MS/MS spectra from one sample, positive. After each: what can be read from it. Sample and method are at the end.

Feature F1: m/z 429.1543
159.044	23	C10H7O2+
161.060	4	C10H9O2+
175.039	5	C10H7O3+
189.055	23	C11H9O3+
190.062	22	C11H10O3+•
191.070	100	C11H11O3+
193.086	3
207.065	3
221.081	26	C12H13O4+
337.107	4
347.091	4	C21H15O5+ (loss of C2H10O3)
365.102	21	C21H17O6+ (loss of C2H8O2)
397.128	32	C22H21O7+ (loss of CH4O)
429.154	6	precursor
Call: Ion C23H25O8+, likely [M+H]+ of C23H24O8; structure open. (p = 0.88). It comes off at 4.8 min.
Candidates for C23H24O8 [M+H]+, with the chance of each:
- COC(=O)C=Cc1ccc(OCOc2ccc(C=CC(=O)OC)cc2OC)c(OC)c1 (18%)
- COC(=O)C=Cc1cc(OC)c2c(c1)C(C(=O)OC)C(c1ccc(OC)c(OC)c1)O2 (7%)
- none of these (75%)

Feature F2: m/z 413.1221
147.044	16	C9H7O2+
175.039	42	C10H7O3+
189.055	13	C11H9O3+
191.070	20	C11H11O3+
193.050	19	C10H9O4+
207.065	100	C11H11O4+
275.070	16	C18H11O3+
303.065	27	C19H11O4+
307.096	11
331.060	12	C20H11O5+ (loss of C2H10O3)
335.091	23	C20H15O5+ (loss of C2H6O3)
363.086	32	C21H15O6+ (loss of CH6O2)
381.097	18	C21H17O7+ (loss of CH4O)
413.122	11	precursor
Call: The ion is C22H21O8+. (p = 0.98). It comes off at 4.8 min.

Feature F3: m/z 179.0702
79.055	5	C6H7+
91.055	81	C7H7+ (loss of C3H4O3)
108.057	6
109.065	6	C7H9O+ (loss of C3H2O2)
119.049	98	C8H7O+ (loss of C2H4O2)
123.081	11	C8H11O+ (loss of C2O2)
128.951	16
136.052	11	C8H8O2+•
146.961	7
147.044	85	C9H7O2+ (loss of CH4O)
151.075	58	C9H11O2+ (loss of CO)
164.047	17	C9H8O3+•
165.055	57	C9H9O3+ (loss of CH2)
179.070	100	precursor
Call: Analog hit: IsoFerulic acid | COc1ccc(C=CC(=O)O)cc1O | [M+H-H2O]+ | delta +2.0157 | +H2. Ion formula C10H11O3+. Likely change: two more hydrogens (a reduced form). The scaffold is a hypothesis. It comes off at 4.8 min.

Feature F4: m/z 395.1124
189.055	18	C11H9O3+
190.062	35	C11H10O3+•
191.070	19	C11H11O3+
203.070	100	C12H11O3+
204.078	28	C12H12O3+•
247.075	18	C17H11O2+
275.070	47	C18H11O3+
303.065	85	C19H11O4+ (loss of C3H8O3)
307.096	27
331.060	23	C20H11O5+ (loss of C2H8O2)
335.091	48	C20H15O5+ (loss of C2H4O2)
363.086	73	C21H15O6+ (loss of CH4O)
381.097	18	C21H17O7+ (loss of CH2)
395.112	43	precursor
Call: The ion is C22H19O7+. (p = 0.94). It comes off at 4.9 min.

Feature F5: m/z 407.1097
83.050	3	C5H7O+
111.044	9	C6H7O2+
145.029	3	C9H5O2+
153.055	3	C8H9O3+
169.027	3	C9H6NaO2+
177.055	13	C10H9O3+
201.052	42	C10H10NaO3+
202.061	3
229.048	8	C11H10NaO4+
331.093	2
363.121	5	C20H20NaO5+ (loss of CO2)
375.085	6	C20H16NaO6+ (loss of CH4O)
379.115	34	C20H20NaO6+ (loss of CO)
407.110	100	precursor
Call: The ion is C21H20NaO7+. This ion alone may not settle the call. (p = 0.97). It comes off at 4.9 min.

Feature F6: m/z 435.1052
229.047	37	C11H10NaO4+
231.063	3
244.071	2
312.060	3
354.104	2
391.115	100	C21H20NaO6+ (loss of CO2)
403.079	7	C21H16NaO7+ (loss of CH4O)
435.105	67	precursor
Call: Ion C22H20NaO8+, likely [M+Na]+ of C22H20O8; structure open. (p = 0.91). It comes off at 5.0 min.

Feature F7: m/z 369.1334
179.086	2
180.093	2
207.080	3
221.096	7	C16H13O+
235.076	6	C16H11O2+
249.091	8	C17H13O2+
267.101	100	C17H15O3+
277.086	9	C18H13O3+ (loss of C3H8O3)
281.117	5	C18H17O3+ (loss of C3H4O3)
291.101	3
305.081	7	C19H13O4+ (loss of C2H8O2)
309.112	34	C19H17O4+ (loss of C2H4O2)
337.107	49	C20H17O5+ (loss of CH4O)
Call: The ion is C21H21O6+. (p = 0.97). It comes off at 5.0 min.

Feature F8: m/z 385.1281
133.065	41	C9H9O+
161.060	52	C10H9O2+
205.049	25	C11H9O4+
209.096	20	C15H13O+
237.091	64	C16H13O2+
251.070	29	C16H11O3+
265.086	97	C17H13O3+
283.096	38	C17H15O4+
293.081	52	C18H13O4+ (loss of C3H8O3)
297.112	100	C18H17O4+ (loss of C3H4O3)
307.096	22
311.091	36	C18H15O5+ (loss of C3H6O2)
325.107	88	C19H17O5+ (loss of C2H4O2)
353.102	75	C20H17O6+ (loss of CH4O)
Call: The ion is C21H21O7+. (p = 0.99). It comes off at 5.0 min.

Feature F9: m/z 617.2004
191.070	23	C11H11O3+
199.036	23	C10H8NaO3+
203.068	82	C10H12NaO3+
205.050	21	C11H9O4+
206.057	25	C11H10O4+•
207.066	14	C11H11O4+
229.047	27	C11H10NaO4+
231.063	100	C11H12NaO4+
364.128	73	C20H21NaO5+•
365.136	64	C20H22NaO5+
409.126	47	C21H22NaO7+
437.121	20	C22H22NaO8+
573.209	50	C31H34NaO9+ (loss of CO2)
617.201	11	precursor
Call: Ion C32H34NaO11+, likely [M+Na]+ of C32H34O11; structure open. (p = 0.92). It comes off at 5.1 min.

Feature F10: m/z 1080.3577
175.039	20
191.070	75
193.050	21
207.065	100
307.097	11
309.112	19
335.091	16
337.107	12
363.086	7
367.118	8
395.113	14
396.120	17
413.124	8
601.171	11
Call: Not annotated. It comes off at 5.1 min.

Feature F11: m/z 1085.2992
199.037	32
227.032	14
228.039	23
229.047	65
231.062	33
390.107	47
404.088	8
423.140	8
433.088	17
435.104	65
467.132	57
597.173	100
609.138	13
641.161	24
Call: No annotation. It comes off at 5.1 min.

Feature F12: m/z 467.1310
201.052	3	C10H10NaO3+
216.076	3
229.047	8	C11H10NaO4+
257.041	2
260.065	5	C12H13NaO5+•
261.073	11	C12H14NaO5+
313.068	2
347.126	3	C20H20NaO4+
379.151	18	C21H24NaO5+ (loss of C2O4)
391.115	20	C21H20NaO6+ (loss of C2H4O3)
403.079	2
423.141	31	C22H24NaO7+ (loss of CO2)
435.105	34	C22H20NaO8+ (loss of CH4O)
467.131	100	precursor
Call: Ion C23H24NaO9+, likely [M+Na]+ of C23H24O9; structure open. (p = 0.97). It comes off at 5.1 min.

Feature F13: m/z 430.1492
147.044	12	C9H7O2+
165.055	6	C9H9O3+
175.039	34	C10H7O3+
191.070	7	C11H11O3+
193.050	33	C10H9O4+
207.065	100	C11H11O4+
275.070	11
303.065	14	C19H11O4+
307.096	7
331.060	14	C20H11O5+ (loss of C2H13NO3)
335.091	21	C20H15O5+ (loss of C2H9NO3)
353.102	6	C20H17O6+ (loss of C2H7NO2)
363.086	35	C21H15O6+ (loss of CH9NO2)
381.097	14	C21H17O7+ (loss of CH7NO)
Call: The ion is C22H24NO8+. (p = 0.98). It comes off at 5.1 min.

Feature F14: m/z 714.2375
161.023	37	C9H5O3+
175.039	17	C10H7O3+
193.050	100	C10H9O4+
207.065	85	C11H11O4+
221.045	60	C11H9O5+
235.060	18	C12H11O5+
317.044	14
349.070	15
363.087	14	C21H15O6+
367.081	26	C20H15O7+
377.066	39	C21H13O7+
395.076	49	C21H15O8+
409.092	36	C22H17O8+
427.102	35	C22H19O9+
Call: Ion C35H40NO15+, likely [M+NH4]+ of C35H36O15; structure open. (p = 0.90). It comes off at 5.2 min.

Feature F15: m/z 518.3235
86.097	14	C5H12N+
104.107	36	C5H14NO+
125.000	7	C2H6O4P+
184.073	100	C5H15NO4P+
500.314	4	C26H47NO6P+ (loss of H2O)
518.324	8	precursor
Call: Level 3: LPC 18:3 | C26H48NO7P | [M+H]+. Double-bond position and branching are not determined. It comes off at 5.2 min.

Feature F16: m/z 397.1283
159.044	28	C10H7O2+
175.039	6	C10H7O3+
189.055	13	C11H9O3+
191.070	100	C11H11O3+
207.065	4	C11H11O4+
277.086	9	C18H13O3+
305.081	11	C19H13O4+ (loss of C3H8O3)
319.095	6
333.076	6	C20H13O5+ (loss of C2H8O2)
337.107	9
347.091	9	C21H15O5+ (loss of CH6O2)
365.102	20	C21H17O6+ (loss of CH4O)
379.119	8	C22H19O6+ (loss of H2O)
397.128	9	precursor
Call: The ion is C22H21O7+. (p = 0.97). It comes off at 5.2 min.
Candidates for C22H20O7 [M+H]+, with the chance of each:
- Preussomerin YT2, COC1CCC23Oc4cccc5c4C(Oc4ccc(O)c1c42)(O3)C(OC)CC5=O (13%)
- COC(=O)C1=COC2OC3C(=Cc4ccc(C)c(OC)c4)C(=O)OC34C=CC1C24 (3%)
- none of these (84%)

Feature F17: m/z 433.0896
107.086	4	C8H11+
119.086	44	C9H11+
120.089	23
135.081	15	C9H11O+
136.084	8
227.032	4	C11H8NaO4+
228.039	18	C11H9NaO4+•
229.047	4	C11H10NaO4+
229.075	2
242.055	2
351.185	2
369.196	3
401.063	2	C21H14NaO7+ (loss of CH4O)
433.090	100	precursor
Call: Ion C22H18NaO8+, likely [M+Na]+ of C22H18O8; structure open. (p = 0.92). It comes off at 5.4 min.

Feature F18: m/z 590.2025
403.096	16
435.123	61
453.133	20	C28H21O6+
463.118	77	C29H19O6+
465.133	16	C29H21O6+
467.150	38	C29H23O6+
481.128	55	C29H21O7+
495.144	68	C30H23O7+ (loss of C2H9NO3)
509.123	23	C30H21O8+ (loss of C2H11NO2)
513.155	100	C30H25O8+ (loss of C2H7NO2)
523.138	19	C31H23O8+ (loss of CH9NO2)
527.171	30	C31H27O8+ (loss of CH5NO2)
541.149	36	C31H25O9+ (loss of CH7NO)
573.175	20	C32H29O10+ (loss of NH3)
Call: Ion C32H32NO10+, likely [M+NH4]+ of C32H28O10; structure open. (p = 0.91). It comes off at 5.4 min.

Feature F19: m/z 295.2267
79.055	37	C6H7+
81.071	74	C6H9+
90.977	28
91.055	28	C7H7+
93.070	64	C7H9+
95.086	51	C7H11+
107.086	39	C8H11+
111.081	36	C7H11O+
121.101	29	C9H13+
133.101	40	C10H13+
135.117	27	C10H15+
149.133	28	C11H17+
277.216	100	C18H29O2+ (loss of H2O)
295.227	64	precursor
Call: The ion is C18H31O3+. (p = 1.00). It comes off at 5.4 min.

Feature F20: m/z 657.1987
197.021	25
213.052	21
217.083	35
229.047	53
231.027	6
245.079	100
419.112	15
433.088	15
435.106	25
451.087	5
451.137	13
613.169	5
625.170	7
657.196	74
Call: No confident match or formula. It comes off at 5.4 min.

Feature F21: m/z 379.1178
139.039	12	C7H7O3+
153.055	10	C8H9O3+
240.078	19	C15H12O3+•
259.075	11	C18H11O2+
277.086	15	C18H13O3+
279.102	9	C18H15O3+
287.070	9	C19H11O3+ (loss of C3H8O3)
291.101	14	C19H15O3+ (loss of C3H4O3)
292.109	17	C19H16O3+•
315.065	11	C20H11O4+ (loss of C2H8O2)
319.096	29	C20H15O4+ (loss of C2H4O2)
347.091	36	C21H15O5+ (loss of CH4O)
351.122	18	C21H19O5+ (loss of CO)
379.118	100	precursor
Call: The ion is C22H19O6+. (p = 0.92). It comes off at 5.4 min.

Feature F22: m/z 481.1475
104.107	8
201.053	4	C10H10NaO3+
213.053	4	C11H10NaO3+
245.078	17	C12H14NaO4+
256.013	3
261.073	8	C12H14NaO5+
286.893	3
391.116	6	C21H20NaO6+ (loss of C3H6O3)
393.167	14	C22H26NaO5+ (loss of C2O4)
405.131	13	C22H22NaO6+ (loss of C2H4O3)
425.120	5
437.160	20	C23H26NaO7+ (loss of CO2)
449.122	29	C23H22NaO8+ (loss of CH4O)
481.149	100	precursor
Call: Ion C24H26NaO9+, likely [M+Na]+ of C24H26O9; structure open. (p = 0.91). It comes off at 5.4 min.

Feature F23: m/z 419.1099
189.055	3	C11H9O3+
229.048	1
315.100	1
343.093	3
359.089	2	C20H16NaO5+ (loss of C2H4O2)
375.120	40	C21H20NaO5+ (loss of CO2)
387.084	20	C21H16NaO6+ (loss of CH4O)
401.099	2
419.110	100	precursor
Call: Ion C22H20NaO7+, likely [M+Na]+ of C22H20O7; structure open. (p = 0.92). It comes off at 5.5 min.

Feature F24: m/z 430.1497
91.055	3
119.049	10	C8H7O+
129.034	2
131.049	6	C9H7O+
147.044	23	C9H7O2+
161.060	7	C10H9O2+
165.055	3
175.039	14	C10H7O3+
179.070	8	C10H11O3+
189.055	12	C11H9O3+
193.050	14	C10H9O4+
207.065	100	C11H11O4+
335.091	4
353.101	2
Call: The ion is C22H24NO8+. (p = 0.98). It comes off at 5.5 min.

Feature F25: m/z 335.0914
190.078	4
191.085	17	C15H11+
207.080	15	C15H11O+
219.080	38	C16H11O+
220.088	4
247.075	63	C17H11O2+ (loss of C3H4O3)
251.106	4	C17H15O2+ (loss of C3O3)
265.086	7	C17H13O3+ (loss of C3H2O2)
275.070	71	C18H11O3+ (loss of C2H4O2)
279.101	17	C18H15O3+ (loss of C2O2)
293.081	12	C18H13O4+ (loss of C2H2O)
303.065	7	C19H11O4+ (loss of CH4O)
307.096	30	C19H15O4+ (loss of CO)
335.091	100	precursor
Call: The ion is C20H15O5+. (p = 1.00). It comes off at 5.5 min.

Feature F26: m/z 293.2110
81.070	11	C6H9+
93.070	10	C7H9+
95.086	10	C7H11+
105.070	12	C8H9+
107.086	9	C8H11+
119.086	9	C9H11+
121.101	7	C9H13+
131.086	10	C10H11+
133.101	16	C10H13+
145.101	10	C11H13+
147.117	13	C11H15+
257.190	16	C18H25O+ (loss of 2 H2O)
275.201	100	C18H27O2+ (loss of H2O)
293.211	23	precursor
Call: The ion is C18H29O3+. (p = 1.00). It comes off at 5.6 min.

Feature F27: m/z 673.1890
229.047	58	C11H10NaO4+
230.055	22	C11H11NaO4+•
245.042	3	C11H10NaO5+
260.065	39	C12H13NaO5+•
313.273	7
314.277	9
391.115	11	C21H20NaO6+
435.105	39	C22H20NaO8+
436.113	12	C22H21NaO8+•
466.125	4
467.130	8	C32H19O4+
629.200	5	C33H34NaO11+ (loss of CO2)
641.164	11	C33H30NaO12+ (loss of CH4O)
673.189	100	precursor
Call: Ion C34H34NaO13+, likely [M+Na]+ of C34H34O13; structure open. (p = 0.92). It comes off at 5.7 min.

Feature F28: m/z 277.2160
79.055	60	C6H7+
81.071	33	C6H9+
91.055	19	C7H7+
93.070	100	C7H9+
95.086	28	C7H11+
105.070	12	C8H9+
107.086	57	C8H11+
109.101	21	C8H13+
121.101	64	C9H13+
133.101	24	C10H13+
135.117	97	C10H15+
147.117	12	C11H15+
149.132	38	C11H17+
277.216	83	precursor
Call: The ion is C18H29O2+. (p = 1.00). It comes off at 5.7 min.

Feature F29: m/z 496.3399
86.097	17	C5H12N+
104.107	80	C5H14NO+
125.000	7	C2H6O4P+
184.073	100	C5H15NO4P+
313.273	3
478.329	11	C24H49NO6P+ (loss of H2O)
496.340	26	precursor
Call: Lipid: LPC 16:0 (C24H50NO7P, [M+H]+). It comes off at 5.8 min.

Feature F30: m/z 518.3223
86.097	14	C5H12N+
104.107	100	C5H14NO+
128.848	2
146.982	18	C2H5NaO4P+
169.848	2
313.274	12	C19H37O3+
314.846	3
459.248	63	C21H41NaO7P+ (loss of C3H9N)
508.089	2
518.321	23	precursor
Call: C24H50NO7P, seen as [M+Na]+: LPC 16:0. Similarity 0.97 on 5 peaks. It comes off at 5.8 min.

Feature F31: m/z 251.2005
81.071	88	C6H9+
85.065	38	C5H9O+
93.070	22	C7H9+
95.086	100	C7H11+
109.102	70	C8H13+
113.096	23	C7H13O+
121.101	23	C9H13+
123.117	32	C9H15+
127.076	24	C7H11O2+
133.101	29	C10H13+
135.117	21	C10H15+
149.133	20	C11H17+
167.143	22	C11H19O+ (loss of C5H8O)
251.201	66	precursor
Call: The ion is C16H27O2+. (p = 1.00). It comes off at 5.9 min.

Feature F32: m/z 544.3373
81.070	4
83.086	5	C6H11+
86.097	33	C5H12N+
95.086	7	C7H11+
97.102	4	C7H13+
109.102	4	C8H13+
111.117	3
121.101	4
135.117	4	C10H15+
146.982	100	C2H5NaO4P+
339.289	38	C21H39O3+
361.270	3
485.264	70	C23H43NaO7P+ (loss of C3H9N)
544.338	41	precursor
Call: Ion C26H52NNaO7P+, likely [M+Na]+ of C26H52NO7P; structure open. (p = 0.96). It comes off at 5.9 min.

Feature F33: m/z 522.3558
86.097	15	C5H12N+
104.107	69	C5H14NO+
125.000	7	C2H6O4P+
184.073	100	C5H15NO4P+
504.347	8	C26H51NO6P+ (loss of H2O)
522.356	21	precursor
Call: Lipid: LPC 18:1 (C26H52NO7P, [M+H]+). It comes off at 6.0 min.

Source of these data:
Organism: Stachytarpheta cayennensis
Mass spectrometer: Q Exactive
Material: plant
Extract: methanol-water (4:1)
Latitude and longitude as deposited: 21.62 N, 158.02 W
Method: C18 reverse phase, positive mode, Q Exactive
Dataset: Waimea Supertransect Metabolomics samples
